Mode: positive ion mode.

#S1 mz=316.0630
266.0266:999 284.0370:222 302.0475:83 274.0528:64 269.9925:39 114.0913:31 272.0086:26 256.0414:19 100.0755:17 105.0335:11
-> Level 4: C16H13NO4S | [M+H]+. Observed at 1.5 min.
Assigned peaks: 266.0266 C15H8NO2S+ (CH6O2 lost) | 274.0528 C14H12NO3S+ (C2H2O lost) | 284.0370 C15H10NO3S+ (CH4O lost) | 302.0475 C15H12NO4S+ (CH2 lost)

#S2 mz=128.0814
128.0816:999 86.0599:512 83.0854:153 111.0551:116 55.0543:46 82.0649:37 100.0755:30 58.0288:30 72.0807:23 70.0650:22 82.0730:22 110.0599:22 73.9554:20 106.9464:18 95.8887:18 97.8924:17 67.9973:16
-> Ion formula C5H10N3O+; adduct and structure open. Observed at 2.2 min.
Assigned peaks: 55.0543 C4H7+ (CH3N3O lost) | 58.0288 C2H4NO+ (C3H6N2 lost) | 70.0650 C4H8N+ (CH2N2O lost) | 72.0807 C4H10N+ (CN2O lost) | 86.0599 C4H8NO+ (CH2N2 lost) | 111.0551 C5H7N2O+ (NH3 lost) | 128.0816 precursor

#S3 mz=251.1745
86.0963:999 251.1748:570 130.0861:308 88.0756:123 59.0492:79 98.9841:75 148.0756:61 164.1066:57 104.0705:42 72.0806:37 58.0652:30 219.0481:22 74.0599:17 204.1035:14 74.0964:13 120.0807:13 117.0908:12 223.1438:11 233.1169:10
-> C14H22N2O2, seen as [M+H]+. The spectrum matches Lidocaine-N-Oxide, CC[N+]([O-])(CC)CC(=O)Nc1c(C)cccc1C (MSI level 2). (Carboxylic acids and derivatives). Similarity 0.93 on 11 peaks. Observed at 12.4 min.
Assigned peaks: 58.0652 C3H8N+ | 72.0806 C4H10N+ | 74.0599 C3H8NO+ | 74.0964 C4H12N+ | 86.0963 C5H12N+ | 88.0756 C4H10NO+ (piece *[N+]([O-])(CC)CC) | 120.0807 C8H10N+ (piece *Nc1c(C)cccc1C) | 130.0861 C6H12NO2+ (piece *C(=O)C[N+]([O-])(CC)CC) | 148.0756 C9H10NO+ (piece *C(=O)Nc1c(C)cccc1C) | 164.1066 C10H14NO+ (piece *CC(=O)Nc1c(C)cccc1C) | 223.1438 C12H19N2O2+ (C2H4 lost) | 251.1748 precursor

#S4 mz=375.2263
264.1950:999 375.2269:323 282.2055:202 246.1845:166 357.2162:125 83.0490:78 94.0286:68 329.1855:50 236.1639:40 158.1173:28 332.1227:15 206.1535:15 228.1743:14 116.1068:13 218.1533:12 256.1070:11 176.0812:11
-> C21H31N2O4+ fits the precursor and fragments; [M+H]+ of C21H30N2O4. Structure not assigned. Observed at 13.6 min.
Assigned peaks: 83.0490 C5H7O+ | 94.0286 C5H4NO+ | 236.1639 C14H22NO2+ | 246.1845 C16H24NO+ | 264.1950 C16H26NO2+ | 282.2055 C16H28NO3+ (C5H3NO lost) | 329.1855 C19H25N2O3+ (C2H6O lost) | 357.2162 C21H29N2O3+ (H2O lost) | 375.2269 precursor

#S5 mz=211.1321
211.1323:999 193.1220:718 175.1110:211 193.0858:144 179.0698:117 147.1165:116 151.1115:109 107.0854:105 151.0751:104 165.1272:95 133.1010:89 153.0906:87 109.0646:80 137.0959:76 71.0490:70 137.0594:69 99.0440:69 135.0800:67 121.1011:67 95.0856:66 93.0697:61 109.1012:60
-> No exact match. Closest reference: 2-(6-hydroxy-6-methyloctyl)-2H-furan-5-one, CCC(C)(O)CCCCCC1C=CC(=O)O1 ([M+H-H2O]+ 209.1536), shifted by +1.9793 (+O -CH2). Ion formula C12H19O3+. Treat the relationship as a lead only. Observed at 13.6 min.
Assigned peaks: 71.0490 C4H7O+ | 93.0697 C7H9+ | 95.0856 C7H11+ | 99.0440 C5H7O2+ | 107.0854 C8H11+ | 109.0646 C7H9O+ | 109.1012 C8H13+ | 121.1011 C9H13+ (C3H6O3 lost) | 133.1010 C10H13+ (C2H6O3 lost) | 135.0800 C9H11O+ (C3H8O2 lost) | 137.0594 C8H9O2+ (C4H10O lost) | 137.0959 C9H13O+ (C3H6O2 lost) | 147.1165 C11H15+ (CH2O2 + H2O lost) | 151.0751 C9H11O2+ (C3H8O lost) | 151.1115 C10H15O+ (C2H4O2 lost) | 153.0906 C9H13O2+ (C3H6O lost) | 165.1272 C11H17O+ (CH2O2 lost) | 175.1110 C12H15O+ (2 H2O lost) | 193.1220 C12H17O2+ (H2O lost) | 211.1323 precursor

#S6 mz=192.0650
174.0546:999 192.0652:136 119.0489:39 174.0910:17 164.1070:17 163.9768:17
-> Ion C10H10NO3+, likely [M+H]+ of C10H9NO3; structure open. Observed at 13.9 min.
Assigned peaks: 174.0546 C10H8NO2+ (H2O lost) | 192.0652 precursor
Chance of each structure for C10H9NO3 [M+H]+: 0.07 2,5-dihydro-1,2-benzoxazepine-4-carboxylic acid, O=C(O)C1=CNOc2ccccc2C1 | 0.03 COc1cccc(C(=O)O)c1CC#N | 0.90 other

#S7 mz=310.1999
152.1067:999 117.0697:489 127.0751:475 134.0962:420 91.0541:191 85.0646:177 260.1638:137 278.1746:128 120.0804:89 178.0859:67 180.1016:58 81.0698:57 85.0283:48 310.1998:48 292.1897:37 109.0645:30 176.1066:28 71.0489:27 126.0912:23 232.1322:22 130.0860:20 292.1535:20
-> Best ion formula, uncertain: C17H28NO4+. Observed at 14.3 min.
Assigned peaks: 81.0698 C6H9+ | 85.0283 C4H5O2+ | 85.0646 C5H9O+ | 91.0541 C7H7+ | 117.0697 C9H9+ | 120.0804 C8H10N+ | 127.0751 C7H11O2+ | 134.0962 C9H12N+ | 152.1067 C9H14NO+ | 178.0859 C10H12NO2+ | 180.1016 C10H14NO2+ | 260.1638 C16H22NO2+ (CH6O2 lost) | 278.1746 C16H24NO3+ (CH4O lost) | 310.1998 precursor

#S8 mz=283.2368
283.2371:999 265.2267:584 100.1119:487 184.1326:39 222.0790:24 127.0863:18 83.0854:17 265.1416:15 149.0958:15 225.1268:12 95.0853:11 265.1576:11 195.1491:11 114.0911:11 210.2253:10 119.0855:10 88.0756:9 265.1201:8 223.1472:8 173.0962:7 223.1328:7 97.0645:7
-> Ion formula C16H31N2O2+; adduct and structure open. Observed at 14.3 min.
Assigned peaks: 100.1119 C6H14N+ | 184.1326 C10H18NO2+ (C6H13N lost) | 265.2267 C16H29N2O+ (H2O lost) | 283.2371 precursor

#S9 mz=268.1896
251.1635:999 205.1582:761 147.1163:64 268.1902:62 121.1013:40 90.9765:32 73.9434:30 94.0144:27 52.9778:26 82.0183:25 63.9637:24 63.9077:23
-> Ion C15H26NO3+, likely [M+NH4]+ of C15H22O3; structure open. Observed at 14.8 min.
Assigned peaks: 121.1013 C9H13+ | 147.1163 C11H15+ | 205.1582 C14H21O+ (CH5NO2 lost) | 251.1635 C15H23O3+ (NH3 lost) | 268.1902 precursor

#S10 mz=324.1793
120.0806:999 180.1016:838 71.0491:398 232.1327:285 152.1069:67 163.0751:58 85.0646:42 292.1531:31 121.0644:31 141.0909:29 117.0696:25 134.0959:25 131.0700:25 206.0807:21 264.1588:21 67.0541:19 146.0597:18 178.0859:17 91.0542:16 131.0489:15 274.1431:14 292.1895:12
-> Best ion formula, uncertain: C17H26NO5+. Observed at 14.9 min.
Assigned peaks: 71.0491 C4H7O+ | 85.0646 C5H9O+ | 120.0806 C8H10N+ | 152.1069 C9H14NO+ | 163.0751 C10H11O2+ | 180.1016 C10H14NO2+ | 232.1327 C14H18NO2+ (C3H8O3 lost)

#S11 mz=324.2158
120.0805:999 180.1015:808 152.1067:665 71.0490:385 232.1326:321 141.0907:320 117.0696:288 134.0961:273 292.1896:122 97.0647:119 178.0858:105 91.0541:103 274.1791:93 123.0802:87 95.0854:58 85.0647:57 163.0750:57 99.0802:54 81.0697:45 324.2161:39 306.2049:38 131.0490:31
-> Ion C18H30NO4+, likely [M+H]+ of C18H29NO4; structure open. Observed at 14.9 min.
Assigned peaks: 71.0490 C4H7O+ | 81.0697 C6H9+ | 85.0647 C5H9O+ | 91.0541 C7H7+ | 95.0854 C7H11+ | 97.0647 C6H9O+ | 99.0802 C6H11O+ | 117.0696 C9H9+ | 120.0805 C8H10N+ | 123.0802 C8H11O+ | 134.0961 C9H12N+ | 141.0907 C8H13O2+ | 152.1067 C9H14NO+ | 163.0750 C10H11O2+ | 178.0858 C10H12NO2+ | 180.1015 C10H14NO2+ | 274.1791 C17H24NO2+ (CH6O2 lost) | 292.1896 C17H26NO3+ (CH4O lost) | 324.2161 precursor

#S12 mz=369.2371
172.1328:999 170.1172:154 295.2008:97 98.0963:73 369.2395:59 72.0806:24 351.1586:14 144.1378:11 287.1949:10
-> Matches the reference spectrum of Perindopril. Formula C19H32N2O5, ion [M+H]+, structure CCCC(NC(C)C(=O)N1C(C(=O)O)CC2CCCCC21)C(=O)OCC. Class: Organic acids and derivatives / Carboxylic acids and derivatives. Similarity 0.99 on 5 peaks. Observed at 15.1 min.
Assigned peaks: 72.0806 C4H10N+ | 98.0963 C6H12N+ | 144.1378 C8H18NO+ | 170.1172 C9H16NO2+ | 172.1328 C9H18NO2+ | 295.2008 C16H27N2O3+ (piece *C(CCC)NC(C)C(=O)N1C(C(=O)O)CC2CCCCC21) | 369.2395 precursor

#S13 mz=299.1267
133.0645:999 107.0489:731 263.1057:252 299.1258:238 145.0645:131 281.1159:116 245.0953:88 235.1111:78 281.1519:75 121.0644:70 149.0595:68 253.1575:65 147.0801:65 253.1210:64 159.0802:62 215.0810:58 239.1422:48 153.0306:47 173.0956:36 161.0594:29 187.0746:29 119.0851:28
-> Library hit: Enterolactone; C18H18O4; [M+H]+; O=C1OCC(Cc2cccc(O)c2)C1Cc1cccc(O)c1. Belongs to Lignans, neolignans and related compounds / Furanoid lignans. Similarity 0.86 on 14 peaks. Observed at 15.5 min.
Assigned peaks: 107.0489 C7H7O+ (piece *Cc1cccc(O)c1) | 121.0644 C8H9O+ | 133.0645 C9H9O+ | 145.0645 C10H9O+ | 147.0801 C10H11O+ | 149.0595 C9H9O2+ | 159.0802 C11H11O+ | 161.0594 C10H9O2+ | 187.0746 C12H11O2+ | 235.1111 C17H15O+ (CH2O2 + H2O lost) | 245.0953 C18H13O+ (3 H2O lost) | 253.1210 C17H17O2+ (CH2O2 lost) | 263.1057 C18H15O2+ (2 H2O lost) | 281.1159 C18H17O3+ (H2O lost) | 299.1258 precursor

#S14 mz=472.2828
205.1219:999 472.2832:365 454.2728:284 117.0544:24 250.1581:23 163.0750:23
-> Ion C31H38NO3+, likely [M+H]+ of C31H37NO3; structure open. Class: Benzene and substituted derivatives. Observed at 15.5 min.
Assigned peaks: 205.1219 C13H17O2+ | 454.2728 C31H36NO2+ (H2O lost) | 472.2832 precursor

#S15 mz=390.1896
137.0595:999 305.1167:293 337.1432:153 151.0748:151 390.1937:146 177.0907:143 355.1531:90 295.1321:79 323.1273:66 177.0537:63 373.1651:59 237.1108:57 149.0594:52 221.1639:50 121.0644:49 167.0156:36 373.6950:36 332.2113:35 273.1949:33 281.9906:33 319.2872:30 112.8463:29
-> C21H24O6, [M+NH4]+: arctigenin or an isomer (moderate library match). COc1cc(CC2C(=O)OCC2Cc2ccc(OC)c(OC)c2)ccc1O. (Furanoid lignans). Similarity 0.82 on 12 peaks. Observed at 15.6 min.
Assigned peaks: 121.0644 C8H9O+ | 137.0595 C8H9O2+ | 149.0594 C9H9O2+ | 151.0748 C9H11O2+ | 177.0907 C11H13O2+ | 237.1108 C13H17O4+ | 295.1321 C19H19O3+ (C2H9NO3 lost) | 305.1167 C20H17O3+ (CH11NO3 lost) | 323.1273 C20H19O4+ (CH9NO2 lost) | 337.1432 C21H21O4+ (2 H2O + NH3 lost) | 355.1531 C21H23O5+ (H2O + NH3 lost) | 373.1651 C21H25O6+ (NH3 lost) | 390.1937 precursor

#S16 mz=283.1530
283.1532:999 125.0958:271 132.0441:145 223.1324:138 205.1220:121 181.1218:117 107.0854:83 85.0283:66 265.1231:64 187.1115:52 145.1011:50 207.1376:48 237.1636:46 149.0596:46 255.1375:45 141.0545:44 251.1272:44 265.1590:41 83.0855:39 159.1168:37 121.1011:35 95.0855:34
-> Ion C15H23O5+, likely [M+H]+ of C15H22O5; structure open. Observed at 16.2 min.
Assigned peaks: 83.0855 C6H11+ | 85.0283 C4H5O2+ | 95.0855 C7H11+ | 107.0854 C8H11+ | 121.1011 C9H13+ | 125.0958 C8H13O+ | 141.0545 C7H9O3+ | 145.1011 C11H13+ | 149.0596 C9H9O2+ | 159.1168 C12H15+ | 181.1218 C11H17O2+ | 187.1115 C13H15O+ (C2H8O4 lost) | 205.1220 C13H17O2+ (C2H6O3 lost) | 207.1376 C13H19O2+ (C2H4O3 lost) | 223.1324 C13H19O3+ (C2H4O2 lost) | 251.1272 C14H19O4+ (CH4O lost) | 283.1532 precursor

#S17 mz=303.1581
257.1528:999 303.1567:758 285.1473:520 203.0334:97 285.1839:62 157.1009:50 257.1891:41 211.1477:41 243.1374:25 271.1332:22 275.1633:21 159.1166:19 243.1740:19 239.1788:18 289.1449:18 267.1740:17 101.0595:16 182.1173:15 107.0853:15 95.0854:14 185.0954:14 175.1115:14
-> Level 3: related to the [M+H]+ ion of 8,9-epoxy-14-oxo-germacra-1,10E,4,5Z,7,11-trienolide, C=C1C(=O)OC2C=C(C)CCC=C(C=O)C3OC3C12, with +C3H6 (+42.0470 Da). Formula C18H22O4, [M+H]+. The formula is firmer than the structure. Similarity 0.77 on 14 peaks. Observed at 16.6 min.
Assigned peaks: 107.0853 C8H11+ | 159.1166 C12H15+ | 211.1477 C16H19+ (C2H4O4 lost) | 257.1528 C17H21O2+ (CH2O2 lost) | 275.1633 C17H23O3+ (CO lost) | 285.1473 C18H21O3+ (H2O lost) | 303.1567 precursor

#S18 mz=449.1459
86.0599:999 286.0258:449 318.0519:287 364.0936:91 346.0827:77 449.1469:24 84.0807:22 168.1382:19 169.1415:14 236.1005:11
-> Ion C22H26ClN2O6+, likely [M+H]+ of C22H25ClN2O6; structure open. Observed at 16.7 min.
Assigned peaks: 86.0599 C4H8NO+ | 286.0258 C15H9ClNO3+ | 318.0519 C16H13ClNO4+ | 346.0827 C18H17ClNO4+ | 364.0936 C18H19ClNO5+ (C4H7NO lost) | 449.1469 precursor
Chance of each structure for C22H25ClN2O6 [M+H]+: 0.20 CCOC(=O)c1c(COCCNC(C)=O)nc(C)c(C(=O)OC)c1-c1ccccc1Cl (in silico) | 0.80 other

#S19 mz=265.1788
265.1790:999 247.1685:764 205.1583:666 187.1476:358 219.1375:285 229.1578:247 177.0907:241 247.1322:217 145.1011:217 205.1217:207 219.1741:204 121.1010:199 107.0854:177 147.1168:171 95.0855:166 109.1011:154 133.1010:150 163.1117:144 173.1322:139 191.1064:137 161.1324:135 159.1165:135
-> Level 3: related to the [M+H]+ ion of Damsin, C=C1C(=O)OC2C1CCC(C)C1CCC(=O)C12C, with +CH4 (+16.0313 Da). Formula C16H24O3, [M+H]+. The scaffold is a hypothesis. Observed at 16.7 min.
Assigned peaks: 95.0855 C7H11+ | 107.0854 C8H11+ | 109.1011 C8H13+ | 121.1010 C9H13+ | 133.1010 C10H13+ | 145.1011 C11H13+ | 147.1168 C11H15+ | 159.1165 C12H15+ | 161.1324 C12H17+ | 163.1117 C11H15O+ | 173.1322 C13H17+ (C3H8O3 lost) | 177.0907 C11H13O2+ (C5H12O lost) | 187.1476 C14H19+ (C2H6O3 lost) | 191.1064 C12H15O2+ (C4H10O lost) | 205.1217 C13H17O2+ (C3H8O lost) | 205.1583 C14H21O+ (C2H4O2 lost) | 219.1741 C15H23O+ (CH2O2 lost) | 229.1578 C16H21O+ (2 H2O lost) | 247.1685 C16H23O2+ (H2O lost) | 265.1790 precursor

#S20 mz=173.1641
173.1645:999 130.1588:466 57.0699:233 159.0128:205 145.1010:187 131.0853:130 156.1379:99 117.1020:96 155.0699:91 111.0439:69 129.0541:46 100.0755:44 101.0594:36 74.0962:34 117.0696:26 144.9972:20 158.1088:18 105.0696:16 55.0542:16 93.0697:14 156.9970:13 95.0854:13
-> Ion C9H21N2O+, likely [M+H]+ of C9H20N2O; structure open. Class: Organic carbonic acids and derivatives. Observed at 16.8 min.
Assigned peaks: 57.0699 C4H9+ | 74.0962 C4H12N+ (C5H9NO lost) | 100.0755 C5H10NO+ (C4H11N lost) | 117.1020 C5H13N2O+ (C4H8 lost) | 130.1588 C8H20N+ (HNCO lost) | 156.1379 C9H18NO+ (NH3 lost) | 173.1645 precursor
Chance of each structure for C9H20N2O [M+H]+: 0.21 1,1-dibutylurea, CCCCN(CCCC)C(N)=O | 0.79 other

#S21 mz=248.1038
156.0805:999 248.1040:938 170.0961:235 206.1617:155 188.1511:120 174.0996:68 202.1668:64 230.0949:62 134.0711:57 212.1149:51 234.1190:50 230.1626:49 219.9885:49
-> Ion C15H15NNaO+, likely [M+Na]+ of C15H15NO; structure open. Another ion of the same compound would help confirm this. Observed at 17.3 min.
Assigned peaks: 156.0805 C11H10N+ (C4H5NaO lost) | 170.0961 C12H12N+ (C3H3NaO lost) | 248.1040 precursor

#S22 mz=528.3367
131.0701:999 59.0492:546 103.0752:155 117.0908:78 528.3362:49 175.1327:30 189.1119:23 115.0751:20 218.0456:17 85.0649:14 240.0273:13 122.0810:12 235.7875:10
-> Ion C24H50NO11+, likely [M+NH4]+ of C24H46O11; structure open. Observed at 17.3 min.
Assigned peaks: 59.0492 C3H7O+ | 103.0752 C5H11O2+ | 117.0908 C6H13O2+ | 131.0701 C6H11O3+ | 528.3362 precursor

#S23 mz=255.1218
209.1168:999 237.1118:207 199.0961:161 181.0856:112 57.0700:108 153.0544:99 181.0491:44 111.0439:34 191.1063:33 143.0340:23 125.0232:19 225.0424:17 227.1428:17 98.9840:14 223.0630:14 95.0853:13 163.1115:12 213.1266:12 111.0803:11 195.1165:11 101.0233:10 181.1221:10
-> Ion C13H19O5+, likely [M+H]+ of C13H18O5; structure open. Observed at 17.7 min.
Assigned peaks: 57.0700 C4H9+ | 153.0544 C8H9O3+ | 181.0491 C9H9O4+ (C4H10O lost) | 181.0856 C10H13O3+ (C3H6O2 lost) | 199.0961 C10H15O4+ (C3H4O lost) | 209.1168 C12H17O3+ (CH2O2 lost) | 237.1118 C13H17O4+ (H2O lost)

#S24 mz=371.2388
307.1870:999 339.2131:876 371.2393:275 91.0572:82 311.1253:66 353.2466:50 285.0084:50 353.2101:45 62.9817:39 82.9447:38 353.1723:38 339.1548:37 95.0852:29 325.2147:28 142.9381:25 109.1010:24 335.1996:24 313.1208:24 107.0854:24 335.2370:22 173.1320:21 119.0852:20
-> Unassigned. Observed at 17.9 min.

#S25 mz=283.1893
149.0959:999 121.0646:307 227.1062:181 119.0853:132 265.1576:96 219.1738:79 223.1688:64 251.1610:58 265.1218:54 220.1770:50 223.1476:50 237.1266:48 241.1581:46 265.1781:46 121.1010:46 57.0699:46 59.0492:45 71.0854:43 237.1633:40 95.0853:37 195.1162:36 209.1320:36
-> Ion formula C16H27O4+; adduct and structure open. Another ion of the same compound would help confirm this. Observed at 18.2 min.
Assigned peaks: 57.0699 C4H9+ | 59.0492 C3H7O+ | 71.0854 C5H11+ | 119.0853 C9H11+ | 121.0646 C8H9O+ | 121.1010 C9H13+ | 149.0959 C10H13O+ | 219.1738 C15H23O+ (CH2O2 + H2O lost) | 223.1688 C14H23O2+ (C2H4O2 lost) | 265.1781 C16H25O3+ (H2O lost)

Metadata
Acquired on: Q Exactive HF
Preparation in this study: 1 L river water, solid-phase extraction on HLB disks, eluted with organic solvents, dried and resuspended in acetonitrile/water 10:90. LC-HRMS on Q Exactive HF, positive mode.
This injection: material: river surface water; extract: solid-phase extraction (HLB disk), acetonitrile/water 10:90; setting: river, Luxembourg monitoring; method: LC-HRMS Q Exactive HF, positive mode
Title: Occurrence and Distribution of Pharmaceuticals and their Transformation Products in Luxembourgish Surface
